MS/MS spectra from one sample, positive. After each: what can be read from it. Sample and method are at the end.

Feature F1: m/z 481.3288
strong (>30%): 89.060 317.246 [C19H34NaO2+ loss of C10H12O2] 341.306 [C21H41O3+ loss of C8H5NaO] 481.329 [C29H46NaO4+ precursor]
medium (5-30%): 57.070 [C4H9+] 71.086 [C5H11+] 95.086 [C7H11+] 104.107 133.086 149.096 [C10H13O+]
Annotation: The ion is C29H46NaO4+. Another ion of the same compound would help confirm this. Retention 5.5 min.

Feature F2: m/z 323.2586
strong (>30%): 69.070 [C5H9+] 81.070 [C6H9+] 83.086 [C6H11+] 95.086 [C7H11+] 97.101 [C7H13+] 107.086 [C8H11+] 109.101 [C8H13+] 123.117 [C9H15+] 125.060 [C7H9O2+ loss of C13H26O] 137.133 [C10H17+ loss of C10H18O3]
Annotation: The ion is C20H35O3+. Retention 5.5 min.

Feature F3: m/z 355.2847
strong (>30%): 57.070 [C4H9+] 67.055 [C5H7+] 69.070 [C5H9+] 81.070 [C6H9+] 83.086 [C6H11+] 95.086 [C7H11+] 97.101 [C7H13+] 109.101 [C8H13+] 121.101 355.284 [C21H39O4+ precursor]
Annotation: Likely formula C21H38O4 ([M+H]+, ion C21H39O4+). Likely class: Fatty Acyls. Retention 5.6 min.

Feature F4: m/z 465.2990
strong (>30%): 149.096 [C10H13O+] 151.076 [C9H11O2+]
medium (5-30%): 69.070 [C5H9+] 81.070 [C6H9+] 85.029 [C4H5O2+] 89.060 95.086 [C7H11+] 150.100 191.107 [C12H15O2+] 465.297 [C28H42NaO4+ precursor]
Annotation: Likely formula C28H42O4 ([M+Na]+, ion C28H42NaO4+). Retention 5.7 min.

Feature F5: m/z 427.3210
strong (>30%): 85.029 [C4H5O2+] 151.076 [C9H11O2+]
medium (5-30%): 95.086 [C7H11+] 109.101 [C8H13+] 135.117 [C10H15+] 152.079 165.091 [C10H13O2+] 177.091 [C11H13O2+] 191.107 [C12H15O2+] 205.123 [C13H17O2+]
Annotation: Likely formula C28H42O3 ([M+H]+, ion C28H43O3+). Likely class: Prenol lipids. Retention 5.8 min.

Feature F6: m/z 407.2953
strong (>30%): 151.076 [C9H11O2+] 191.107 [C12H15O2+]
medium (5-30%): 81.070 [C6H9+] 95.086 [C7H11+] 107.086 [C8H11+] 109.101 [C8H13+] 119.086 [C9H11+] 121.101 165.091 [C10H13O2+] 201.164 [C15H21+]
Annotation: The ion is C28H39O2+. Retention 5.8 min.

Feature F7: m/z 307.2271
strong (>30%): 71.086 [C5H11+] 95.049 [C6H7O+] 95.086 [C7H11+] 151.112 [C10H15O+ loss of C9H16O2] 275.201 [C18H27O2+ loss of CH4O] 307.227 [C19H31O3+ precursor]
medium (5-30%): 81.070 [C6H9+] 90.977 93.070 [C7H9+] 163.112 [C11H15O+ loss of C8H16O2]
Annotation: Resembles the [M+H-H2O]+ spectrum of FA 18:3;O2 (m/z 293.2111); the precursor differs by +CH2. That gives C19H31O3+. The scaffold is a hypothesis. Retention 5.8 min.

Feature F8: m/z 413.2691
strong (>30%): 151.076 [C9H11O2+] 191.107 [C12H15O2+]
medium (5-30%): 81.070 [C6H9+] 95.086 [C7H11+] 107.086 [C8H11+] 109.101 [C8H13+] 119.086 [C9H11+] 121.101 135.117 [C10H15+] 203.107 [C13H15O2+]
Annotation: The ion is C26H37O4+. Retention 5.8 min.

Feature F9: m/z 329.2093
strong (>30%): 329.209 [C19H30NaO3+ precursor]
weak (<5%): 67.055 [C5H7+] 69.070 [C5H9+] 71.086 [C5H11+] 81.070 [C6H9+] 83.086 [C6H11+] 91.891 95.086 [C7H11+] 109.101 [C8H13+] 282.279
Annotation: The ion is C19H30NaO3+. Another ion of the same compound would help confirm this. Retention 5.9 min.

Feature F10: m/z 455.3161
strong (>30%): 81.070 [C6H9+] 95.086 [C7H11+] 165.091 [C10H13O2+]
medium (5-30%): 85.029 [C4H5O2+] 93.070 [C7H9+] 107.086 [C8H11+] 109.101 [C8H13+] 121.102 123.117 [C9H15+] 205.123 [C13H17O2+]
Annotation: The ion is C29H43O4+. Likely class: Prenol lipids. Retention 6.1 min.

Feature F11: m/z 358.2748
strong (>30%): 105.034 [C7H5O+] 163.076 [C10H11O2+ loss of C13H25N] 358.275 [C23H36NO2+ precursor]
medium (5-30%): 91.054 [C7H7+] 317.207 340.264 [C23H34NO+ loss of H2O]
weak (<5%): 69.070 95.086 141.074 318.211
Annotation: Formula only (level 4): C23H35NO2, [M+H]+. Retention 6.1 min.

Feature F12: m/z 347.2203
strong (>30%): 75.027 81.070 [C6H9+] 90.977 93.070 [C7H9+] 95.086 [C7H11+] 121.102 123.117 [C9H15+] 169.087 [C9H13O3+ loss of C10H19NaO] 329.209 [C19H30NaO3+ loss of H2O] 347.220 [C19H32NaO4+ precursor]
Annotation: The ion is C19H32NaO4+. Another ion of the same compound would help confirm this. Retention 6.1 min.

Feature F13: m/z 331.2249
strong (>30%): 149.060 [C9H9O2+ loss of C10H23NaO] 331.225 [C19H32NaO3+ precursor]
weak (<5%): 105.034 [C7H5O+] 150.063
Annotation: The ion is C19H32NaO3+. Another ion of the same compound would help confirm this. Retention 6.2 min.

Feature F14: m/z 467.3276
strong (>30%): 159.092 [C10H11N2+] 188.071 [C11H10NO2+]
medium (5-30%): 85.029 [C4H5O2+] 89.060 130.065 [C9H8N+] 133.086 146.060 [C9H8NO+] 189.074 205.097 [C11H13N2O2+] 283.175
Annotation: Likely formula C29H42N2O3 ([M+H]+, ion C29H43N2O3+). Likely class: Carboxylic acids and derivatives. Retention 6.3 min.

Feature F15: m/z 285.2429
strong (>30%): 69.070 [C5H9+] 81.070 [C6H9+] 95.086 [C7H11+ loss of C10H22O3] 109.101 [C8H13+ loss of C9H20O3] 123.117 [C9H15+ loss of C8H18O3] 217.195 [C16H25+ loss of CH8O3] 235.206 [C16H27O+ loss of CH6O2]
medium (5-30%): 67.055 [C5H7+] 83.086 [C6H11+] 207.211 [C15H27+ loss of C2H6O3]
Annotation: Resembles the [M+H]+ spectrum of Nephrosteranic acid (CCCCCCCCCCCC1OC(=O)C(C)C1C(=O)O, m/z 299.2217); the precursor differs by +H2 -O. That gives C17H32O3 ([M+H]+). The link is tentative. Retention 6.3 min.

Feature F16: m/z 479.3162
strong (>30%): 165.091 [C10H13O2+] 187.076 [C12H11O2+]
medium (5-30%): 81.070 [C6H9+] 93.070 [C7H9+] 95.086 [C7H11+] 107.086 [C8H11+] 109.101 [C8H13+] 127.112 [C8H15O+] 135.117 [C10H15+] 153.128 [C10H17O+]
Annotation: Level 4: C31H43O4+. Retention 6.4 min.

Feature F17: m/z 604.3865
strong (>30%): 86.097 87.044 [C4H7O2+] 177.128 [C12H17O+] 207.102 [C12H15O3+] 263.165 [C16H23O3+]
medium (5-30%): 116.071 121.065 [C8H9O+] 163.076 [C10H11O2+] 178.131 229.155
Annotation: The ion is C34H54NO8+. Likely class: Benzene and substituted derivatives. Retention 6.5 min.

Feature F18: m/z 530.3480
strong (>30%): 197.081 [C10H13O4+]
medium (5-30%): 81.070 [C6H9+] 95.086 [C7H11+] 107.086 [C8H11+] 109.101 [C8H13+] 119.086 [C9H11+] 135.117 [C10H15+] 151.076 [C9H11O2+] 198.084 233.060 [C16H9O2+]
Annotation: Ion formula probably C31H48NO6+. Retention 6.6 min.

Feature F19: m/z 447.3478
strong (>30%): 69.070 [C5H9+] 81.070 [C6H9+] 83.086 [C6H11+] 95.086 [C7H11+] 109.101 [C8H13+] 165.091 [C10H13O2+] 166.094 167.070 [C9H11O3+]
medium (5-30%): 97.101 [C7H13+] 151.075 [C9H11O2+]
Annotation: The ion is C28H47O4+. Retention 6.9 min.

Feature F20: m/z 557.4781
strong (>30%): 69.070 [C5H9+] 81.070 [C6H9+] 83.086 [C6H11+] 95.086 [C7H11+] 97.101 [C7H13+] 121.101 135.117 [C10H15+] 217.196 [C16H25+] 235.206 [C16H27O+] 253.216 [C16H29O2+]
Annotation: C33H65O6+ fits the precursor and fragments; [M+H]+ of C33H64O6. Structure not assigned. Retention 7.2 min.

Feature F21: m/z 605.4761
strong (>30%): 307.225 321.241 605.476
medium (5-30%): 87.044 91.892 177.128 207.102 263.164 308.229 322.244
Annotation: Not annotated. Retention 7.3 min.

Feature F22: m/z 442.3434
strong (>30%): 81.070 [C6H9+] 95.086 [C7H11+] 165.091 [C10H13O2+]
medium (5-30%): 69.070 [C5H9+] 109.101 [C8H13+] 121.101 123.117 [C9H15+] 149.133 [C11H17+] 166.094 205.123 [C13H17O2+]
Annotation: Formula C27H43N3O2 ([M+H]+), rings plus double bonds: 8. No structure assigned. Retention 7.3 min.

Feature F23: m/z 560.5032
strong (>30%): 262.253 [C18H32N+]
medium (5-30%): 250.253 [C17H32N+] 263.257 264.269 [C18H34N+] 280.264 [C18H34NO+]
weak (<5%): 69.070 82.065 [C5H8N+] 95.086 193.912 427.786
Annotation: Likely formula C36H65NO3 ([M+H]+, ion C36H66NO3+). Likely class: Sphingolipids. Retention 8.0 min.

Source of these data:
Species: Mus musculus
Acquired on: Q Exactive
Method: C18 positive mode DDA Q Exactive
Material: feces
Study: Maternal Infant Mouse Antibiotics
MassIVE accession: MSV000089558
